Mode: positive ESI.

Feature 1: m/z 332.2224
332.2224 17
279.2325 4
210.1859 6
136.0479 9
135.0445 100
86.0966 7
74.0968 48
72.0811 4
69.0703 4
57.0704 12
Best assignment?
Composition C20H30NO3+; not identified further. Likely class: Benzodioxoles. Estimated probability 1.00. Retention time: 324 s.
Peaks: m/z 57.0704 C4H9+; m/z 69.0703 C5H9+; m/z 72.0811 C4H10N+; m/z 74.0968 C4H12N+; m/z 86.0966 C5H12N+; m/z 135.0445 C8H7O2+; m/z 210.1859 C13H24NO+; m/z 332.2224 C20H30NO3+ (precursor)

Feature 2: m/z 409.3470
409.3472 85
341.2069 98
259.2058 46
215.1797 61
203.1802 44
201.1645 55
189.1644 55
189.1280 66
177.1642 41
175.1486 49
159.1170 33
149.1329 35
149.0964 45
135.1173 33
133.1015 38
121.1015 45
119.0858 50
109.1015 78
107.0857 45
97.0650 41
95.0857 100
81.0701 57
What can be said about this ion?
Composition C29H45O+; not identified further. Another ion of the same compound would help confirm this. Estimated probability 0.93. Retention time: 326 s.
Peaks: m/z 81.0701 C6H9+; m/z 95.0857 C7H11+; m/z 97.0650 C6H9O+; m/z 107.0857 C8H11+; m/z 109.1015 C8H13+; m/z 119.0858 C9H11+; m/z 121.1015 C9H13+; m/z 133.1015 C10H13+; m/z 135.1173 C10H15+; m/z 149.0964 C10H13O+; m/z 149.1329 C11H17+; m/z 159.1170 C12H15+; m/z 175.1486 C13H19+; m/z 177.1642 C13H21+; m/z 189.1280 C13H17O+; m/z 189.1644 C14H21+; m/z 201.1645 C15H21+; m/z 203.1802 C15H23+; m/z 215.1797 C16H23+; m/z 259.2058 C18H27O+; m/z 409.3472 C29H45O+ (precursor)

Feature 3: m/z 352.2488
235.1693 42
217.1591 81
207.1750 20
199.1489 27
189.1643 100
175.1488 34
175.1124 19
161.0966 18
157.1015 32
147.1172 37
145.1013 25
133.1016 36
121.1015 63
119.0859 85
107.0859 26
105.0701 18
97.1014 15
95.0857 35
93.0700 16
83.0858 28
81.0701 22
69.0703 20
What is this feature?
Composition C20H34NO4+; not identified further. Likely class: Prenol lipids. Estimated probability 1.00. Retention time: 327 s.
Peaks: m/z 69.0703 C5H9+; m/z 81.0701 C6H9+; m/z 83.0858 C6H11+; m/z 93.0700 C7H9+; m/z 95.0857 C7H11+; m/z 97.1014 C7H13+; m/z 105.0701 C8H9+; m/z 107.0859 C8H11+; m/z 119.0859 C9H11+; m/z 121.1015 C9H13+; m/z 133.1016 C10H13+; m/z 145.1013 C11H13+; m/z 147.1172 C11H15+; m/z 157.1015 C12H13+; m/z 161.0966 C11H13O+; m/z 175.1124 C12H15O+; m/z 175.1488 C13H19+; m/z 189.1643 C14H21+; m/z 207.1750 C14H23O+; m/z 217.1591 C15H21O+; m/z 235.1693 C15H23O2+

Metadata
Species: Homo sapiens
Mass spectrometer: Q Exactive
Preparation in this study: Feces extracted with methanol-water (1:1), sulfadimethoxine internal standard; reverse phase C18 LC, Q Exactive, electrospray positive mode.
Run details: extract: methanol-water (1:1); material form: lyophilized; method: Q Exactive, C18 reverse phase, positive mode; treatment: vegan diet; material: feces
Study: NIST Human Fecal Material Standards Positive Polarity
